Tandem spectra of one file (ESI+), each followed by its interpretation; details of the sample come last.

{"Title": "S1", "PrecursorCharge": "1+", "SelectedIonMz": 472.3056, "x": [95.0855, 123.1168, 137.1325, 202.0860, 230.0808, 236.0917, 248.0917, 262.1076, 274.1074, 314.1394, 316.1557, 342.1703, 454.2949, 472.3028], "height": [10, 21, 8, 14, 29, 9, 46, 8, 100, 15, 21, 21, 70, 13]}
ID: Fragment formulas: 454.2949 C28H40NO4+, 274.1074 C15H16NO4+. The ion is C28H42NO5+. Eluted at 6.4 min.

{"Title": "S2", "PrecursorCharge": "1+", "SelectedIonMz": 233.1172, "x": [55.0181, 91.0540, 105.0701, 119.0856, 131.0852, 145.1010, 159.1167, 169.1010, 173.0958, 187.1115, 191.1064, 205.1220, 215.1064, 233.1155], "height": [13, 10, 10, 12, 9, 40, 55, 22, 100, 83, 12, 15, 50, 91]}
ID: Assigned ions: 215.1064 C14H15O2+, 187.1115 C13H15O+, 173.0958 C12H13O+, 159.1167 C12H15+. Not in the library, but it fragments like Terrecyclic Acid (C=C1C(=O)CC2C3CCC(C(=O)O)C12CC3(C)C) offset by -16.0313 = -CH4. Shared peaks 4, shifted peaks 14. Likely C14H16O3, observed as [M+H]+. The link is tentative. Eluted at 4.5 min.

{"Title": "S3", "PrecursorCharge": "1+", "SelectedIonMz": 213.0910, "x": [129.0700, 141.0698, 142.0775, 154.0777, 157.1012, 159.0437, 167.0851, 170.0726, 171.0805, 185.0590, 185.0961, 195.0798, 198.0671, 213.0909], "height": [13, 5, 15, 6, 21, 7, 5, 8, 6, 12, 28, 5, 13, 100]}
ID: Fragment formulas: 185.0961 C13H13O+, 185.0590 C12H9O2+, 171.0805 C12H11O+, 159.0437 C10H7O2+, 157.1012 C12H13+, 129.0700 C10H9+. The ion is C14H13O2+. Eluted at 4.8 min.

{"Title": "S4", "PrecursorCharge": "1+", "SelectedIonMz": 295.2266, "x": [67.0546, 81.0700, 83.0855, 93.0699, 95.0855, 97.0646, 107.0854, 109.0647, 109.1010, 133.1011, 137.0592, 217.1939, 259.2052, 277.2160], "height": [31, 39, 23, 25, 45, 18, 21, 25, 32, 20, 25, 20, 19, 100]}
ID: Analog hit: FA 18:3 | [M+H-H2O]+ | delta +34.0055 | +H2O2. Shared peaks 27, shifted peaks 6. Ion formula C18H31O3+. The link is tentative. Eluted at 5.2 min.

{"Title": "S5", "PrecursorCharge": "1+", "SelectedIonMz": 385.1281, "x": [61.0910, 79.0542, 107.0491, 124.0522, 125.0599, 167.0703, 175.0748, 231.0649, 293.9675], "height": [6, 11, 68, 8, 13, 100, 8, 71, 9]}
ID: Fragments: 231.0649 C13H11O4+, 167.0703 C9H11O3+. Ion C21H21O7+, likely [M+H]+ of C21H20O7; structure open. Eluted at 4.1 min.
Candidates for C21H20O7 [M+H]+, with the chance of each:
4'-Demethyldeoxypodophyllotoxin, COc1cc(C2c3cc4c(cc3CC3COC(=O)C32)OCO4)cc(OC)c1O, p=6%
COc1cc(C2Oc3cc4c(cc3O2)CC2C(=O)OCC2C4)cc(OC)c1O, p=4%
none of these, p=90%

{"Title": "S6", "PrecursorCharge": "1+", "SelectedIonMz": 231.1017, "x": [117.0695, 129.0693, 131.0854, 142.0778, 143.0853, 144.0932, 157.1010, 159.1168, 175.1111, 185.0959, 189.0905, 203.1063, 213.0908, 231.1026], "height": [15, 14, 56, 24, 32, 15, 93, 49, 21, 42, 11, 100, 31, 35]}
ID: The ion is C14H15O3+. Eluted at 4.7 min.

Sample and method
Source given for the study: environmental samples
Mass spectrometer: Q Exactive
Study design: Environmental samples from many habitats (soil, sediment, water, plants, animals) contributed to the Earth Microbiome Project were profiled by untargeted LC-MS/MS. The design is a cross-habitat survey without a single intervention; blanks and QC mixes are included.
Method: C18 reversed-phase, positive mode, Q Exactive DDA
Material: soil
Project: Earth Microbiome Project - EMP500 - Metabolomics v2 - Q-Exactive
